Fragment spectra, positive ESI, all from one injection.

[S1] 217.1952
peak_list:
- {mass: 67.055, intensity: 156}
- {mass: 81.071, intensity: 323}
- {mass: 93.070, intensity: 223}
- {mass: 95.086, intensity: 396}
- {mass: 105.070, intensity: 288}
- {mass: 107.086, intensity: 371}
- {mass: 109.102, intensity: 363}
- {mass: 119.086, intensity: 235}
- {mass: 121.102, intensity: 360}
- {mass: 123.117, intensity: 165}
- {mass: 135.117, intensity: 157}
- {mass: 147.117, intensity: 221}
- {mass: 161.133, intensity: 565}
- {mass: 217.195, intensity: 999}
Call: The ion is C16H25+. CE 27.5.
Fragment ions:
- m/z 67.055 C5H7+ loss of C11H18
- m/z 81.071 C6H9+ loss of C10H16
- m/z 93.070 C7H9+ loss of C9H16
- m/z 95.086 C7H11+ loss of C9H14
- m/z 105.070 C8H9+ loss of C8H16
- m/z 107.086 C8H11+ loss of C8H14
- m/z 109.102 C8H13+ loss of C8H12
- m/z 119.086 C9H11+ loss of C7H14
- m/z 121.102 C9H13+ loss of C7H12
- m/z 123.117 C9H15+ loss of C7H10
- m/z 135.117 C10H15+ loss of C6H10
- m/z 147.117 C11H15+ loss of C5H10
- m/z 161.133 C12H17+ loss of C4H8
- m/z 217.195 C16H25+ (precursor)

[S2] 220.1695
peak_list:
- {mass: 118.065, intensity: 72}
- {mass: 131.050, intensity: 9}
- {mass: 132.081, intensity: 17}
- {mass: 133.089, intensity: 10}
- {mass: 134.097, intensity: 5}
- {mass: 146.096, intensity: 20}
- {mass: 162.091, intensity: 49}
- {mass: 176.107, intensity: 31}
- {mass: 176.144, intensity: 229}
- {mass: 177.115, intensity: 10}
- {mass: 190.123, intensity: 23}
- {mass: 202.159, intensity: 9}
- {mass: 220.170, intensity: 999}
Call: Likely formula C14H21NO ([M+H]+, ion C14H22NO+). CE 27.5.
Fragment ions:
- m/z 118.065 C8H8N+ loss of C6H14O
- m/z 132.081 C9H10N+ loss of C5H12O
- m/z 146.096 C10H12N+ loss of C4H10O
- m/z 162.091 C10H12NO+ loss of C4H10
- m/z 176.107 C11H14NO+ loss of C3H8
- m/z 176.144 C12H18N+ loss of C2H4O
- m/z 190.123 C12H16NO+ loss of C2H6
- m/z 220.170 C14H22NO+ (precursor)
Possible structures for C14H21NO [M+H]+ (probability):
- 4-(4-butylphenyl)morpholine, CCCCc1ccc(N2CCOCC2)cc1 (14%)
- 4-[4-(2-methylpropyl)phenyl]morpholine, CC(C)Cc1ccc(N2CCOCC2)cc1 (5%)
- 4-[3-(2-methylpropyl)phenyl]morpholine, CC(C)Cc1cccc(N2CCOCC2)c1 (4%)
- something else (77%)

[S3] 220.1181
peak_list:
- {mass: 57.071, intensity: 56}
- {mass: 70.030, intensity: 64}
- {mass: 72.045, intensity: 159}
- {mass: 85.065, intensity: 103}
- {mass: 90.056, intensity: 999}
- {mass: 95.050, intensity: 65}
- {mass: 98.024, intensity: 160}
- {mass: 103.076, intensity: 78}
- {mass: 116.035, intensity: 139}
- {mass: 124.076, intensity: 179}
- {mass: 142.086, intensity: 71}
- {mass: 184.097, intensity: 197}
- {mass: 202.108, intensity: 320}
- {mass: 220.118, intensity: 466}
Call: Level 2: pantothenic acid | C9H17NO5 | [M+H]+ | CC(C)(CO)C(O)C(=O)NCCC(=O)O. CE 27.5.
Fragment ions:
- m/z 57.071 C4H9+ loss of C5H9NO5
- m/z 70.030 C3H4NO+ loss of C6H14O4
- m/z 72.045 C3H6NO+ loss of C6H12O4
- m/z 85.065 C5H9O+ loss of C4H9NO4
- m/z 90.056 C3H8NO2+ loss of C6H10O3
- m/z 95.050 C6H7O+ loss of C3H11NO4
- m/z 98.024 C4H4NO2+ loss of C5H14O3
- m/z 103.076 C5H11O2+ (piece *C(O)C(C)(C)CO)
- m/z 116.035 C4H6NO3+ (piece *C(=O)NCCC(=O)O)
- m/z 124.076 C7H10NO+ loss of C2H8O4
- m/z 142.086 C7H12NO2+ loss of C2H6O3
- m/z 184.097 C9H14NO3+ loss of 2 H2O
- m/z 202.108 C9H16NO4+ loss of H2O
- m/z 220.118 C9H18NO5+ (precursor)

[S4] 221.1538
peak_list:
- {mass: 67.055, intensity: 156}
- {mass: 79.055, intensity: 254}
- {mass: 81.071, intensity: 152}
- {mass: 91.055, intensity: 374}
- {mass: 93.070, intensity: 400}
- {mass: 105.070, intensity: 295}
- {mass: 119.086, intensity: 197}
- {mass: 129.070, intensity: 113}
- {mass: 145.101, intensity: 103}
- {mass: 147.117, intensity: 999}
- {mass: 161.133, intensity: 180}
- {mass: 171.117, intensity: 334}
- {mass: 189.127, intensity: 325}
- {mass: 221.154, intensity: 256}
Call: The ion is C14H21O2+. CE 27.5.
Fragment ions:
- m/z 67.055 C5H7+ loss of C9H14O2
- m/z 79.055 C6H7+ loss of C8H14O2
- m/z 81.071 C6H9+ loss of C8H12O2
- m/z 91.055 C7H7+ loss of C7H14O2
- m/z 93.070 C7H9+ loss of C7H12O2
- m/z 105.070 C8H9+ loss of C6H12O2
- m/z 119.086 C9H11+ loss of C5H10O2
- m/z 145.101 C11H13+ loss of C3H8O2
- m/z 147.117 C11H15+ loss of C3H6O2
- m/z 161.133 C12H17+ loss of C2H4O2
- m/z 171.117 C13H15+ loss of CH6O2
- m/z 189.127 C13H17O+ loss of CH4O
- m/z 221.154 C14H21O2+ (precursor)

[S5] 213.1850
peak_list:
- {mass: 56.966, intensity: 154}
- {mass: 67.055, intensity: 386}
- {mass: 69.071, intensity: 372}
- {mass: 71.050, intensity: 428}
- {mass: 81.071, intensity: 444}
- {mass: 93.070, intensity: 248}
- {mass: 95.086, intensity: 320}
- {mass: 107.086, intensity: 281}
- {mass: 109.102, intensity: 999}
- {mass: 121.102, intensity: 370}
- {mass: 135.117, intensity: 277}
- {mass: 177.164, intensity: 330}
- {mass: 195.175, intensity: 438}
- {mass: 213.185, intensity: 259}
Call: The ion is C13H25O2+. CE 27.5.
Fragment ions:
- m/z 67.055 C5H7+ loss of C8H18O2
- m/z 69.071 C5H9+ loss of C8H16O2
- m/z 71.050 C4H7O+ loss of C9H18O
- m/z 81.071 C6H9+ loss of C7H16O2
- m/z 93.070 C7H9+ loss of C6H16O2
- m/z 95.086 C7H11+ loss of C6H14O2
- m/z 107.086 C8H11+ loss of C5H14O2
- m/z 109.102 C8H13+ loss of C5H12O2
- m/z 135.117 C10H15+ loss of C3H10O2
- m/z 177.164 C13H21+ loss of 2 H2O
- m/z 195.175 C13H23O+ loss of H2O
- m/z 213.185 C13H25O2+ (precursor)

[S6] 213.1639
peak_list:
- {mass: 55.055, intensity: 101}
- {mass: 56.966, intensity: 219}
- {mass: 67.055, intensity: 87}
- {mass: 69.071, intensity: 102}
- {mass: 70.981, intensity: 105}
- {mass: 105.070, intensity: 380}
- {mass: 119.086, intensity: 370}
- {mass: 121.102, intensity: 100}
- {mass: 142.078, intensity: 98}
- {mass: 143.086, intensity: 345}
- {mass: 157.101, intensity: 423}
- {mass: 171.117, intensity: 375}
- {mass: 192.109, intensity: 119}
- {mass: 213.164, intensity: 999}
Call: The ion is C16H21+. CE 27.5.
Fragment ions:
- m/z 55.055 C4H7+ loss of C12H14
- m/z 67.055 C5H7+ loss of C11H14
- m/z 69.071 C5H9+ loss of C11H12
- m/z 105.070 C8H9+ loss of C8H12
- m/z 119.086 C9H11+ loss of C7H10
- m/z 121.102 C9H13+ loss of C7H8
- m/z 142.078 C11H10+•
- m/z 143.086 C11H11+ loss of C5H10
- m/z 157.101 C12H13+ loss of C4H8
- m/z 171.117 C13H15+ loss of C3H6
- m/z 213.164 C16H21+ (precursor)

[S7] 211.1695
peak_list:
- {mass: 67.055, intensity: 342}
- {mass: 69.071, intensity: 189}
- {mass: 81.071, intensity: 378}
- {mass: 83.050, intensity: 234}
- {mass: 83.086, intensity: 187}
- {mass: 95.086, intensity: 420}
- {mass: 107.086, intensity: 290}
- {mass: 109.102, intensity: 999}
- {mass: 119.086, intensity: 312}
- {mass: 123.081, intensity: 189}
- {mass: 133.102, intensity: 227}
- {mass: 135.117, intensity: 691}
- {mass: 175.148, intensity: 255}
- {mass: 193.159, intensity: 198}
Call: The ion is C13H23O2+. CE 27.5.
Fragment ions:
- m/z 67.055 C5H7+ loss of C8H16O2
- m/z 69.071 C5H9+ loss of C8H14O2
- m/z 81.071 C6H9+ loss of C7H14O2
- m/z 83.050 C5H7O+ loss of C8H16O
- m/z 83.086 C6H11+ loss of C7H12O2
- m/z 95.086 C7H11+ loss of C6H12O2
- m/z 107.086 C8H11+ loss of C5H12O2
- m/z 109.102 C8H13+ loss of C5H10O2
- m/z 123.081 C8H11O+ loss of C5H12O
- m/z 133.102 C10H13+ loss of C3H10O2
- m/z 135.117 C10H15+ loss of C3H8O2
- m/z 175.148 C13H19+ loss of 2 H2O
- m/z 193.159 C13H21O+ loss of H2O

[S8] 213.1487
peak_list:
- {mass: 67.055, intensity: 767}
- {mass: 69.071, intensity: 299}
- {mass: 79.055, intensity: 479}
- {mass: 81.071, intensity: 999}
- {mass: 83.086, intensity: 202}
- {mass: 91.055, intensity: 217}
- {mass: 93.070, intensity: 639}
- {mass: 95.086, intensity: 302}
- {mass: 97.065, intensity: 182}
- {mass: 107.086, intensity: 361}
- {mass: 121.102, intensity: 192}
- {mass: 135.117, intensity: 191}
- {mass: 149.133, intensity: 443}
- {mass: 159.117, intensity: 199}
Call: The ion is C12H21O3+. CE 27.5.
Fragment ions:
- m/z 67.055 C5H7+ loss of C7H14O3
- m/z 69.071 C5H9+ loss of C7H12O3
- m/z 79.055 C6H7+ loss of C6H14O3
- m/z 81.071 C6H9+ loss of C6H12O3
- m/z 83.086 C6H11+ loss of C6H10O3
- m/z 91.055 C7H7+ loss of C5H14O3
- m/z 93.070 C7H9+ loss of C5H12O3
- m/z 95.086 C7H11+ loss of C5H10O3
- m/z 97.065 C6H9O+ loss of C6H12O2
- m/z 107.086 C8H11+ loss of C4H10O3
- m/z 121.102 C9H13+ loss of C3H8O3
- m/z 135.117 C10H15+ loss of C2H6O3
- m/z 149.133 C11H17+ loss of CH2O2 + H2O
- m/z 159.117 C12H15+ loss of 3 H2O
Possible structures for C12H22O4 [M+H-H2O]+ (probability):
- Dodecanedioic acid, O=C(O)CCCCCCCCCCC(=O)O (13%)
- something else (87%)

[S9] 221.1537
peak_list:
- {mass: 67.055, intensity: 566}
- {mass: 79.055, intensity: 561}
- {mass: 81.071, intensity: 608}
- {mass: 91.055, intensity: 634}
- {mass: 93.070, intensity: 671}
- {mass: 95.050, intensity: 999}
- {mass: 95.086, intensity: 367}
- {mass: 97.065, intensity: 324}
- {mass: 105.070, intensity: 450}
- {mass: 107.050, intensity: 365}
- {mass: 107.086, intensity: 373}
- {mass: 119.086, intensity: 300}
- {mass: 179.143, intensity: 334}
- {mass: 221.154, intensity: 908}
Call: The ion is C14H21O2+. CE 27.5.
Fragment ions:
- m/z 67.055 C5H7+ loss of C9H14O2
- m/z 79.055 C6H7+ loss of C8H14O2
- m/z 81.071 C6H9+ loss of C8H12O2
- m/z 91.055 C7H7+ loss of C7H14O2
- m/z 93.070 C7H9+ loss of C7H12O2
- m/z 95.050 C6H7O+ loss of C8H14O
- m/z 95.086 C7H11+ loss of C7H10O2
- m/z 97.065 C6H9O+ loss of C8H12O
- m/z 105.070 C8H9+ loss of C6H12O2
- m/z 107.050 C7H7O+ loss of C7H14O
- m/z 107.086 C8H11+ loss of C6H10O2
- m/z 119.086 C9H11+ loss of C5H10O2
- m/z 179.143 C12H19O+ loss of C2H2O
- m/z 221.154 C14H21O2+ (precursor)

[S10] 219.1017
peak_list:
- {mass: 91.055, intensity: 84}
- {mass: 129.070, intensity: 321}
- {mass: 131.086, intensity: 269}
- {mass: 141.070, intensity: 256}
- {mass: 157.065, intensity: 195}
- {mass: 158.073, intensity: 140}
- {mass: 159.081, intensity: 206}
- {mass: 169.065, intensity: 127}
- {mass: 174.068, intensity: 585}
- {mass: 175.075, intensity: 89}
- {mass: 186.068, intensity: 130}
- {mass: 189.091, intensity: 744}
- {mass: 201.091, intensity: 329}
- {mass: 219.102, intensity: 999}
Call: The ion is C13H15O3+. CE 27.5.
Fragment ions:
- m/z 91.055 C7H7+ loss of C6H8O3
- m/z 129.070 C10H9+ loss of C3H6O3
- m/z 131.086 C10H11+ loss of C3H4O3
- m/z 141.070 C11H9+ loss of C2H6O3
- m/z 157.065 C11H9O+ loss of C2H6O2
- m/z 158.073 C11H10O+•
- m/z 159.081 C11H11O+ loss of C2H4O2
- m/z 169.065 C12H9O+ loss of CH6O2
- m/z 174.068 C11H10O2+•
- m/z 175.075 C11H11O2+ loss of C2H4O
- m/z 186.068 C12H10O2+•
- m/z 189.091 C12H13O2+ loss of CH2O
- m/z 201.091 C13H13O2+ loss of H2O
- m/z 219.102 C13H15O3+ (precursor)

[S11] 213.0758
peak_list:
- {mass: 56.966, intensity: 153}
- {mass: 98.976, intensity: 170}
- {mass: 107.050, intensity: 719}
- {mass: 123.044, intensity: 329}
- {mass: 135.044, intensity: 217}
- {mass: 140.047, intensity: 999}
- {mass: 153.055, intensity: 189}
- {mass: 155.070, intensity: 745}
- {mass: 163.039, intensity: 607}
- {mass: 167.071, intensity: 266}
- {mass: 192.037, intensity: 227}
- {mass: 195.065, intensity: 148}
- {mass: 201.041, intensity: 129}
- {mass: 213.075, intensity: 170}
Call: Formula only (level 4): C10H12O5, [M+H]+. CE 27.5.
Fragment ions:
- m/z 107.050 C7H7O+ loss of C3H6O4
- m/z 123.044 C7H7O2+ loss of C3H6O3
- m/z 135.044 C8H7O2+ loss of C2H6O3
- m/z 140.047 C7H8O3+•
- m/z 153.055 C8H9O3+ loss of C2H4O2
- m/z 155.070 C8H11O3+ loss of C2H2O2
- m/z 163.039 C9H7O3+ loss of CH6O2
- m/z 167.071 C9H11O3+ loss of CH2O2
- m/z 195.065 C10H11O4+ loss of H2O
- m/z 213.075 C10H13O5+ (precursor)

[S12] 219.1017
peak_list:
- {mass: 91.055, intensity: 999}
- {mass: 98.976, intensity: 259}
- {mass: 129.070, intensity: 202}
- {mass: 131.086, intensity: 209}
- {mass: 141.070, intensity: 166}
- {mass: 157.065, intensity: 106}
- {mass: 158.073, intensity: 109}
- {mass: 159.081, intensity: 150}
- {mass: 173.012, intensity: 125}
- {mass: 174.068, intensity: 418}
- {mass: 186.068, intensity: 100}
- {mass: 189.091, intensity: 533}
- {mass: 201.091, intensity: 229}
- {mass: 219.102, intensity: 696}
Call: The ion is C13H15O3+. CE 27.5.
Fragment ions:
- m/z 91.055 C7H7+ loss of C6H8O3
- m/z 129.070 C10H9+ loss of C3H6O3
- m/z 131.086 C10H11+ loss of C3H4O3
- m/z 141.070 C11H9+ loss of C2H6O3
- m/z 157.065 C11H9O+ loss of C2H6O2
- m/z 158.073 C11H10O+•
- m/z 159.081 C11H11O+ loss of C2H4O2
- m/z 174.068 C11H10O2+•
- m/z 186.068 C12H10O2+•
- m/z 189.091 C12H13O2+ loss of CH2O
- m/z 201.091 C13H13O2+ loss of H2O
- m/z 219.102 C13H15O3+ (precursor)
Possible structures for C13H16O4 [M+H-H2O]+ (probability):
- COc1cc(C2OCC3COCC32)ccc1O (8%)
- CC(=O)c1ccc2c(c1)C(O)C(C(C)(C)O)O2 (3%)
- something else (89%)

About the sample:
Species named by the depositors: Calystegia hederacea
Instrument: Q Exactive
Dataset: Reference metabolome of Calystegia hederacea, several tissues, redundant spectra removed
